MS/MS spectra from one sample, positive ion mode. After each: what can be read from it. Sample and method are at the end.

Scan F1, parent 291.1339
m/z 124.076/1000 <C7H10NO+ (C8H9NO3 lost)>|136.076/79 <C8H10NO+ (C7H9NO3 lost)>|143.086/62 <C11H11+ (C4H8N2O4 lost)>|145.102/71 <C11H13+ (C4H6N2O4 lost)>|147.080/51 <C10H11O+ (C5H8N2O3 lost)>|157.101/75 <C12H13+ (C3H6N2O4 lost)>|171.117/63 <C13H15+ (C2H4N2O4 lost)>|175.112/53 <C12H15O+ (C3H4N2O3 lost)>|185.096/60 <C13H13O+ (C2H6N2O3 lost)>|189.090/63|199.112/77 <C14H15O+ (CH4N2O3 lost)>|202.123/55 <C13H16NO+ (C2H3NO3 lost)>|203.107/70 <C13H15O2+ (C2H4N2O2 lost)>|217.097/56 <C12H13N2O2+ (C3H6O2 lost)>|217.123/56 <C14H17O2+ (CH2N2O2 lost)>|227.107/55|231.102/55 <C14H15O3+ (CH4N2O lost)>|245.129/781 <C14H17N2O2+ (CH2O2 lost)>|246.113/51 <C14H16NO3+ (CH3NO lost)>|247.144/61 <C14H19N2O2+ (CO2 lost)>|273.118/84|291.133/512 <precursor>.
Annotation: Ion C15H19N2O4+, likely [M+H]+ of C15H18N2O4; structure open. (p = 0.75). It comes off at 3.3 min.

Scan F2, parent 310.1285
m/z 69.034/34|74.097/115 <C4H12N+>|107.086/34|124.076/40|138.091/1000 <C8H12NO+ (C7H8O5 lost)>|147.117/39|155.034/80 <C7H7O4+ (C8H13NO2 lost)>|159.117/31|203.107/31|204.102/57 <C12H14NO2+ (C3H6O4 lost)>|217.974/86|232.097/90 <C13H14NO3+ (C2H6O3 lost)>|246.113/91 <C14H16NO3+ (CH2O2 + H2O lost)>|248.199/30|250.107/55 <C13H16NO4+ (C2H4O2 lost)>|264.122/107|264.194/52|274.109/34|292.085/35|292.118/224 <C15H18NO5+ (H2O lost)>|292.155/42|310.128/273 <precursor>.
Annotation: The ion is C15H20NO6+. (p = 0.99). It comes off at 3.4 min.

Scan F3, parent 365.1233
m/z 74.097/518|109.065/425 <C7H9O+>|159.080/619 <C11H11O+>|169.101/449 <C13H13+ (C5H8O8 lost)>|171.117/444 <C13H15+ (C5H6O8 lost)>|173.095/601|185.096/584 <C13H13O+ (C5H8O7 lost)>|213.091/702 <C14H13O2+ (C4H8O6 lost)>|213.128/438 <C15H17O+ (C3H4O7 lost)>|215.107/667 <C14H15O2+ (C4H6O6 lost)>|227.107/675 <C15H15O2+ (C3H6O6 lost)>|229.122/461|241.085/527|255.101/554 <C16H15O3+ (C2H6O5 lost)>|259.097/426 <C15H15O4+ (C3H6O4 lost)>|273.112/654|283.133/481|301.107/824 <C17H17O5+ (CH2O2 + H2O lost)>|301.145/567|319.119/597 <C17H19O6+ (CH2O2 lost)>|347.111/642|365.122/1000 <precursor>.
Annotation: The ion is C18H21O8+. (p = 1.00). It comes off at 3.5 min.

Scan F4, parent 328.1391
m/z 57.071/62 <C4H9+>|74.097/613 <C4H12N+>|88.040/50 <C3H6NO2+>|91.055/42 <C7H7+>|105.070/52 <C8H9+>|123.080/47 <C8H11O+>|140.107/1000 <C8H14NO+ (C7H8O6 lost)>|153.018/156 <C7H5O4+ (C8H17NO3 lost)>|161.096/41 <C11H13O+ (C4H9NO6 lost)>|171.029/160 <C7H7O5+ (C8H15NO2 lost)>|206.117/49|218.117/42|222.112/48|247.097/59 <C14H15O4+ (CH7NO3 lost)>|250.108/99 <C13H16NO4+ (C2H6O3 lost)>|264.125/60|265.107/62 <C14H17O5+ (CH5NO2 lost)>|292.121/68|292.156/43|293.104/49|310.129/99 <C15H20NO6+ (H2O lost)>|311.113/59 <C15H19O7+ (NH3 lost)>.
Annotation: The ion is C15H22NO7+. (p = 0.98). It comes off at 3.5 min.

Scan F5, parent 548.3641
m/z 57.070/30|74.097/241|87.044/47 <C4H7O2+>|89.060/1000 <C4H9O2+>|117.092/28|133.086/517 <C6H13O3+>|160.069/25|177.112/161 <C8H17O4+>|181.133/24|218.271/26|303.330/33.
Annotation: The ion is C24H54NO12+. Class: Organooxygen compounds. (p = 0.94). It comes off at 3.5 min.

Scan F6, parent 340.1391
m/z 57.071/108 <C4H9+>|74.097/1000 <C4H12N+>|114.092/75 <C6H12NO+>|133.102/75 <C10H13+>|135.081/78 <C9H11O+>|147.080/89 <C10H11O+ (C6H11NO6 lost)>|162.092/175 <C10H12NO+ (C6H10O6 lost)>|206.082/270 <C11H12NO3+ (C5H10O4 lost)>|216.105/85|234.114/124 <C13H16NO3+ (C3H6O4 lost)>|248.092/525 <C13H14NO4+ (C3H8O3 lost)>|248.127/81|262.107/120|266.103/594 <C13H16NO5+ (C3H6O2 lost)>|276.125/186|280.118/127 <C14H18NO5+ (C2H4O2 lost)>|290.103/121 <C15H16NO5+ (CH6O2 lost)>|294.134/181 <C15H20NO5+ (CH2O2 lost)>|304.119/140 <C16H18NO5+ (2 H2O lost)>|322.129/297 <C16H20NO6+ (H2O lost)>|322.165/75|340.142/229 <precursor>.
Annotation: Ion C16H22NO7+, likely [M+H]+ of C16H21NO7; structure open. (p = 0.90). It comes off at 3.6 min.

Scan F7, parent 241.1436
m/z 81.070/50 <C6H9+ (C7H12O4 lost)>|85.029/208 <C4H5O2+ (C9H16O2 lost)>|93.070/59 <C7H9+ (C6H12O4 lost)>|95.086/53 <C7H11+ (C6H10O4 lost)>|101.024/1000 <C4H5O3+ (C9H16O lost)>|107.086/158 <C8H11+ (C5H10O4 lost)>|109.065/100 <C7H9O+ (C6H12O3 lost)>|121.065/124 <C8H9O+ (C5H12O3 lost)>|121.101/127 <C9H13+ (C4H8O4 lost)>|123.081/58 <C8H11O+ (C5H10O3 lost)>|123.117/306 <C9H15+ (C4H6O4 lost)>|125.096/115 <C8H13O+ (C5H8O3 lost)>|135.081/36|139.112/76 <C9H15O+ (C4H6O3 lost)>|149.096/42 <C10H13O+ (C3H8O3 lost)>|165.091/206 <C10H13O2+ (C3H8O2 lost)>|167.071/83 <C9H11O3+ (C4H10O lost)>|167.106/47 <C10H15O2+ (C3H6O2 lost)>|195.119/42|223.133/599 <C13H19O3+ (H2O lost)>|224.164/44|241.144/162 <precursor>.
Annotation: Ion C13H21O4+, likely [M+H]+ of C13H20O4; structure open. (p = 0.95). It comes off at 3.6 min.

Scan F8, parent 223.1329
m/z 73.029/25|81.070/33|83.013/53 <C4H3O2+ (C9H16O lost)>|93.070/32|101.024/1000 <C4H5O3+ (C9H14 lost)>|107.086/43 <C8H11+ (C5H8O3 lost)>|109.065/25|121.065/52 <C8H9O+ (C5H10O2 lost)>|121.101/37|123.117/171 <C9H15+ (C4H4O3 lost)>|131.086/22|135.081/34|149.060/33|149.096/38|159.081/22|163.075/38|163.112/21|165.091/42 <C10H13O2+ (C3H6O lost)>|167.070/52 <C9H11O3+ (C4H8 lost)>|177.090/45|223.133/267 <precursor>.
Annotation: The ion is C13H19O3+. (p = 1.00). It comes off at 3.6 min.

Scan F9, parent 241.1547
m/z 58.066/474 <C3H8N+ (C9H13NO3 lost)>|68.050/38|71.050/87 <C4H7O+ (C8H14N2O2 lost)>|86.061/130 <C4H8NO+ (C8H13NO2 lost)>|89.060/85|93.070/31|107.086/40|125.107/264 <C7H13N2+ (C5H8O3 lost)>|135.081/44 <C9H11O+ (C3H10N2O2 lost)>|149.096/31|153.102/1000 <C8H13N2O+ (C4H8O2 lost)>|157.101/30|171.113/619 <C8H15N2O2+ (C4H6O lost)>|177.091/35|181.086/44 <C10H13O3+ (C2H8N2 lost)>|195.101/50 <C11H15O3+ (CH6N2 lost)>|195.119/64|199.113/33|213.091/33|213.128/51|218.035/63|241.155/454 <precursor>.
Annotation: The ion is C12H21N2O3+. (p = 0.96). It comes off at 3.7 min.

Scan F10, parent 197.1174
m/z 81.070/43 <C6H9+ (C5H8O3 lost)>|91.055/62 <C7H7+ (C4H10O3 lost)>|93.070/159 <C7H9+ (C4H8O3 lost)>|95.050/57 <C6H7O+ (C5H10O2 lost)>|105.070/104 <C8H9+ (C3H8O3 lost)>|107.086/481 <C8H11+ (C3H6O3 lost)>|109.065/60 <C7H9O+ (C4H8O2 lost)>|109.102/57 <C8H13+ (C3H4O3 lost)>|119.086/55 <C9H11+ (C2H6O3 lost)>|121.065/49 <C8H9O+ (C3H8O2 lost)>|123.044/46 <C7H7O2+ (C4H10O lost)>|123.080/51 <C8H11O+ (C3H6O2 lost)>|133.101/458 <C10H13+ (CH2O2 + H2O lost)>|135.117/532 <C10H15+ (CH2O3 lost)>|137.060/71 <C8H9O2+ (C3H8O lost)>|137.096/91 <C9H13O+ (C2H4O2 lost)>|151.075/45|151.112/96 <C10H15O+ (CH2O2 lost)>|161.096/330 <C11H13O+ (2 H2O lost)>|169.102/66|179.107/1000 <C11H15O2+ (H2O lost)>|197.116/630 <precursor>.
Annotation: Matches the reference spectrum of Loliolide. Formula C11H16O3, ion [M+H]+, structure CC1(C)CC(O)CC2(C)OC(=O)C=C12. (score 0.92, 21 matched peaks). It comes off at 3.8 min.

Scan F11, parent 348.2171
m/z 74.097/48 <C4H12N+>|96.081/18|107.086/20|124.112/150 <C8H14N+>|133.065/14|138.128/17|270.185/25|298.180/24|302.141/20|304.228/32 <C19H30NO2+ (CO2 lost)>|316.191/666 <C19H26NO3+ (CH4O lost)>|330.135/23|348.217/1000 <precursor>.
Annotation: Ion C20H30NO4+, likely [M+H]+ of C20H29NO4; structure open. (p = 0.86). It comes off at 3.8 min.

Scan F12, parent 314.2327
m/z 74.097/402 <C4H12N+>|98.097/92 <C6H12N+>|105.070/69 <C8H9+>|107.086/47 <C8H11+>|119.086/42 <C9H11+ (C8H21NO4 lost)>|121.102/42 <C9H13+ (C8H19NO4 lost)>|133.101/70 <C10H13+ (C7H19NO4 lost)>|138.092/76 <C8H12NO+ (C9H20O3 lost)>|147.117/68 <C11H15+ (C6H17NO4 lost)>|156.102/238 <C8H14NO2+ (C9H18O2 lost)>|161.096/47 <C11H13O+ (C6H19NO3 lost)>|217.750/239|223.132/92|236.090/57|236.201/183 <C15H26NO+ (C2H6O3 lost)>|244.099/74|251.130/50|254.212/137 <C15H28NO2+ (C2H4O2 lost)>|296.222/103 <C17H30NO3+ (H2O lost)>|300.986/52|303.321/65|314.232/1000 <precursor>.
Annotation: The ion is C17H32NO4+. (p = 0.97). It comes off at 3.8 min.

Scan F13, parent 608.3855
m/z 73.065/23 <C4H9O+>|87.045/109 <C4H7O2+>|89.060/1000 <C4H9O2+>|107.071/20|131.071/24|133.086/422 <C6H13O3+>|177.112/87 <C8H17O4+>.
Annotation: Tentative: HO-PEG13-OH (C26H54O14, [M+NH4]+), OCCOCCOCCOCCOCCOCCOCCOCCOCCOCCOCCOCCOCCO, or a close isomer. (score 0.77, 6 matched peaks). It comes off at 3.9 min.

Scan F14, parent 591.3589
m/z 73.066/36|74.097/50|87.045/131 <C4H7O2+>|89.060/1000 <C4H9O2+>|131.070/20|133.086/363 <C6H13O3+>|177.113/42 <C8H17O4+>|303.313/22|303.343/25.
Annotation: Best structure, with high confidence: HO-PEG13-OH, OCCOCCOCCOCCOCCOCCOCCOCCOCCOCCOCCOCCOCCO (C26H54O14, [M+H]+). Class: Organooxygen compounds. (p = 0.96). It comes off at 3.9 min.
Candidates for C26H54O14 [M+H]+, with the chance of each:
96% HO-PEG13-OH, OCCOCCOCCOCCOCCOCCOCCOCCOCCOCCOCCOCCOCCO
4% other

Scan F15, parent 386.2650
m/z 57.071/67 <C4H9+>|69.070/32|74.097/1000 <C4H12N+>|96.081/38|111.044/40 <C6H7O2+>|114.092/969 <C6H12NO+>|115.075/23|131.118/72 <C6H15N2O+>|223.144/27|226.191/35|227.176/345 <C12H23N2O2+ (C7H13NO3 lost)>|244.203/30|259.133/27|287.127/24|298.155/30|304.121/26|305.102/35|305.138/47|323.110/29|323.149/40|333.131/25|354.238/22.
Annotation: Ion C19H36N3O5+, likely [M+H]+ of C19H35N3O5; structure open. (p = 0.92). It comes off at 3.9 min.

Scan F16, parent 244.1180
m/z 65.044/35|81.070/44 <C6H9+ (C5H9NO5 lost)>|114.092/39|124.076/171 <C7H10NO+ (C4H8O4 lost)>|130.065/54 <C9H8N+ (C2H10O5 lost)>|143.981/46|145.089/180 <C10H11N+•>|146.074/52|152.071/65 <C8H10NO2+ (C3H8O3 lost)>|156.102/115 <C8H14NO2+ (C3H4O3 lost)>|183.113/42|184.097/683 <C9H14NO3+ (C2H4O2 lost)>|188.009/51|198.136/40|203.229/40|212.092/1000 <C10H14NO4+ (CH4O lost)>|216.107/40.
Annotation: Ion C11H18NO5+, likely [M+H]+ of C11H17NO5; structure open. Class: Carboxylic acids and derivatives. (p = 0.95). It comes off at 4.0 min.

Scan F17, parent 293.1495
m/z 98.061/175 <C5H8NO+ (C10H13NO3 lost)>|119.086/149 <C9H11+ (C6H10N2O4 lost)>|124.076/698 <C7H10NO+ (C8H11NO3 lost)>|145.101/125 <C11H13+ (C4H8N2O4 lost)>|157.101/116 <C12H13+ (C3H8N2O4 lost)>|159.081/124 <C11H11O+ (C4H10N2O3 lost)>|159.117/187 <C12H15+ (C3H6N2O4 lost)>|164.070/223 <C9H10NO2+ (C6H11NO2 lost)>|173.096/153 <C12H13O+ (C3H8N2O3 lost)>|178.086/399 <C10H12NO2+ (C5H9NO2 lost)>|181.097/142 <C9H13N2O2+ (C6H8O2 lost)>|187.112/156 <C13H15O+ (C2H6N2O3 lost)>|192.101/159 <C11H14NO2+ (C4H7NO2 lost)>|196.097/292 <C10H14NO3+ (C5H7NO lost)>|201.092/130 <C13H13O2+ (C2H8N2O2 lost)>|202.123/277 <C13H16NO+ (C2H5NO3 lost)>|204.138/147|229.122/126|247.144/1000 <C14H19N2O2+ (CH2O2 lost)>|248.128/279 <C14H18NO3+ (CH3NO lost)>|275.134/141|293.150/844 <precursor>.
Annotation: The ion is C15H21N2O4+. (p = 0.99). It comes off at 4.0 min.

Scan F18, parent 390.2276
m/z 57.071/16 <C4H9+>|74.097/169 <C4H12N+>|85.065/12 <C5H9O+>|93.070/29 <C7H9+>|97.101/12 <C7H13+>|107.086/61 <C8H11+>|109.102/12 <C8H13+>|111.080/14 <C7H11O+>|125.096/27 <C8H13O+>|153.091/42 <C9H13O2+>|202.122/26 <C13H16NO+ (C9H16O4 lost)>|218.107/30|220.133/190 <C13H18NO2+ (C9H14O3 lost)>|256.100/9|303.316/11|328.227/12|330.139/11|330.207/30 <C20H28NO3+ (C2H4O2 lost)>|344.154/13|346.238/112 <C21H32NO3+ (CO2 lost)>|372.217/18 <C22H30NO4+ (H2O lost)>|390.226/1000 <precursor>.
Annotation: The ion is C22H32NO5+. (p = 0.98). It comes off at 4.0 min.

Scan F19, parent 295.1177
m/z 59.050/1000 <C3H7O+>|93.070/102 <C7H9+>|107.086/91 <C8H11+ (C7H8O6 lost)>|117.091/92 <C6H13O2+ (C9H6O4 lost)>|119.086/130 <C9H11+ (C6H8O6 lost)>|133.101/136 <C10H13+ (C5H6O6 lost)>|143.086/95 <C11H11+ (C4H8O6 lost)>|147.081/130 <C10H11O+ (C5H8O5 lost)>|157.101/108 <C12H13+ (C3H6O6 lost)>|159.117/128 <C12H15+ (C3H4O6 lost)>|161.096/168 <C11H13O+ (C4H6O5 lost)>|171.117/91 <C13H15+ (C2H4O6 lost)>|175.075/126 <C11H11O2+ (C4H8O4 lost)>|175.112/119 <C12H15O+ (C3H4O5 lost)>|185.096/99 <C13H13O+ (C2H6O5 lost)>|187.112/101 <C13H15O+ (C2H4O5 lost)>|189.091/188 <C12H13O2+ (C3H6O4 lost)>|203.106/184 <C13H15O2+ (C2H4O4 lost)>|217.086/98 <C13H13O3+ (C2H6O3 lost)>|231.102/179 <C14H15O3+ (CH2O2 + H2O lost)>|249.114/136|277.149/106.
Annotation: Ion C15H19O6+, likely [M+H]+ of C15H18O6; structure open. (p = 0.92). It comes off at 4.0 min.
Candidates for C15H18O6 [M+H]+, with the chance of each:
10% Merrilactone A, CC12OC3C4(C)C(=O)OCC4(C)C4(CC1O)OC(=O)CC324
90% other

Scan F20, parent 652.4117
m/z 73.066/21 <C4H9O+>|87.045/135 <C4H7O2+>|89.060/1000 <C4H9O2+>|131.071/23 <C6H11O3+>|133.086/410 <C6H13O3+>|177.112/78 <C8H17O4+>.
Annotation: [M+NH4]+ of C28H58O15. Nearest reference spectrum HO-PEG14-OH, OCCOCCOCCOCCOCCOCCOCCOCCOCCOCCOCCOCCOCCOCCO; the fit is partial, so an isomer is as likely. It comes off at 4.1 min.

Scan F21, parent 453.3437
m/z 55.055/34 <C4H7+>|74.097/82 <C4H12N+>|83.086/82 <C6H11+>|100.112/783 <C6H14N+>|111.044/51 <C6H7O2+>|117.139/23|127.087/32 <C6H11N2O+>|128.071/72 <C6H10NO2+>|139.087/70 <C7H11N2O+>|140.071/39 <C7H10NO2+>|182.154/226 <C11H20NO+>|209.165/552 <C12H21N2O+>|210.149/577 <C12H20NO2+>|226.191/176 <C12H24N3O+>|227.175/30|228.160/40 <C12H22NO3+>|308.271/20|326.280/128 <C18H36N3O2+ (C6H9NO2 lost)>|335.244/26|336.228/158 <C18H30N3O3+ (C6H15NO lost)>|435.333/454 <C24H43N4O3+ (H2O lost)>|453.344/1000 <precursor>.
Annotation: The ion is C24H45N4O4+. Class: Lactams. (p = 1.00). It comes off at 4.1 min.

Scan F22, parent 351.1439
m/z 74.097/444|145.102/513 <C11H13+>|157.101/543 <C12H13+ (C6H10O7 lost)>|159.081/552 <C11H11O+ (C7H12O6 lost)>|161.096/759 <C11H13O+ (C7H10O6 lost)>|171.116/549 <C13H15+ (C5H8O7 lost)>|173.096/584 <C12H13O+ (C6H10O6 lost)>|185.096/547 <C13H13O+ (C5H10O6 lost)>|187.111/587 <C13H15O+ (C5H8O6 lost)>|199.112/704 <C14H15O+ (C4H8O6 lost)>|213.091/469 <C14H13O2+ (C4H10O5 lost)>|217.123/521 <C14H17O2+ (C4H6O5 lost)>|227.106/542|241.122/691 <C16H17O2+ (C2H6O5 lost)>|245.117/723 <C15H17O3+ (C3H6O4 lost)>|259.133/661 <C16H19O3+ (C2H4O4 lost)>|269.117/519 <C17H17O3+ (CH6O4 lost)>|287.128/1000 <C17H19O4+ (CH2O2 + H2O lost)>|305.139/587 <C17H21O5+ (CH2O2 lost)>|315.122/538 <C18H19O5+ (2 H2O lost)>|333.135/683 <C18H21O6+ (H2O lost)>|351.145/943 <precursor>.
Annotation: Ion C18H23O7+, likely [M+H]+ of C18H22O7; structure open. (p = 0.92). It comes off at 4.1 min.

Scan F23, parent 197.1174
m/z 81.070/30 <C6H9+ (C5H8O3 lost)>|83.050/26 <C5H7O+ (C6H10O2 lost)>|91.055/47 <C7H7+ (C4H10O3 lost)>|93.070/136 <C7H9+ (C4H8O3 lost)>|95.050/49 <C6H7O+ (C5H10O2 lost)>|105.070/84 <C8H9+ (C3H8O3 lost)>|107.086/434 <C8H11+ (C3H6O3 lost)>|109.065/47 <C7H9O+ (C4H8O2 lost)>|109.102/53 <C8H13+ (C3H4O3 lost)>|113.060/58 <C6H9O2+ (C5H8O lost)>|119.086/47 <C9H11+ (C2H6O3 lost)>|121.065/46 <C8H9O+ (C3H8O2 lost)>|123.044/30 <C7H7O2+ (C4H10O lost)>|123.117/29 <C9H15+ (C2H2O3 lost)>|133.101/444 <C10H13+ (CH2O2 + H2O lost)>|135.117/533 <C10H15+ (CH2O3 lost)>|137.060/34 <C8H9O2+ (C3H8O lost)>|137.096/78 <C9H13O+ (C2H4O2 lost)>|151.112/69 <C10H15O+ (CH2O2 lost)>|161.096/312 <C11H13O+ (2 H2O lost)>|179.107/1000 <C11H15O2+ (H2O lost)>|197.117/772 <precursor>.
Annotation: Loliolide, C11H16O3, [M+H]+, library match (level 2). SMILES CC1(C)CC(O)CC2(C)OC(=O)C=C12. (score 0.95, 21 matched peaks). It comes off at 4.1 min.

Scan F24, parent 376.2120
m/z 69.034/13|74.097/88 <C4H12N+>|85.066/9|93.070/29 <C7H9+>|94.050/12|97.101/17 <C7H13+>|107.086/81 <C8H11+>|109.065/21 <C7H9O+>|109.101/13|111.080/17 <C7H11O+>|125.096/43 <C8H13O+>|127.076/17 <C7H11O2+>|135.080/15 <C9H11O+>|153.091/69 <C9H13O2+>|188.108/24 <C12H14NO+ (C9H16O4 lost)>|206.118/370 <C12H16NO2+ (C9H14O3 lost)>|316.190/10|330.134/14|332.223/75 <C20H30NO3+ (CO2 lost)>|358.129/9|358.203/104 <C21H28NO4+ (H2O lost)>|376.212/1000 <precursor>.
Annotation: The ion is C21H30NO5+. (p = 0.97). It comes off at 4.1 min.

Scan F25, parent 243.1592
m/z 69.034/318 <C4H5O+ (C9H18O3 lost)>|69.071/243 <C5H9+ (C8H14O4 lost)>|83.086/634 <C6H11+ (C7H12O4 lost)>|85.065/540 <C5H9O+ (C8H14O3 lost)>|95.086/288 <C7H11+ (C6H12O4 lost)>|97.029/1000 <C5H5O2+ (C8H18O2 lost)>|107.086/302 <C8H11+ (C5H12O4 lost)>|109.102/789 <C8H13+ (C5H10O4 lost)>|115.039/434 <C5H7O3+ (C8H16O lost)>|121.101/337 <C9H13+ (C4H10O4 lost)>|123.081/317 <C8H11O+ (C5H12O3 lost)>|135.117/278 <C10H15+ (C3H8O4 lost)>|137.096/303 <C9H13O+ (C4H10O3 lost)>|139.076/559 <C8H11O2+ (C5H12O2 lost)>|155.086/224 <C12H11+ (CH12O4 lost)>|169.101/241|181.122/698 <C11H17O2+ (C2H6O2 lost)>|197.097/273|197.133/329|207.138/315 <C13H19O2+ (2 H2O lost)>|225.149/474 <C13H21O3+ (H2O lost)>|243.162/425 <precursor>.
Annotation: Ion C13H23O4+, likely [M+H]+ of C13H22O4; structure open. (p = 0.79). It comes off at 4.2 min.

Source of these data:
Source given for the study: environmental samples
Instrument: Q Exactive HF
Preparation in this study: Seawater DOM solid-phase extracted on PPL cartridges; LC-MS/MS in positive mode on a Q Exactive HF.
Material: seawater dissolved organic matter
Setting: incubation experiment E3
Method: LC-MS/MS positive mode, Q Exactive HF
Extract: PPL solid-phase extraction
Dataset: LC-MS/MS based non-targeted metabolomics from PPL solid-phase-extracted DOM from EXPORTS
Tags: DOM, LC-MS/MS
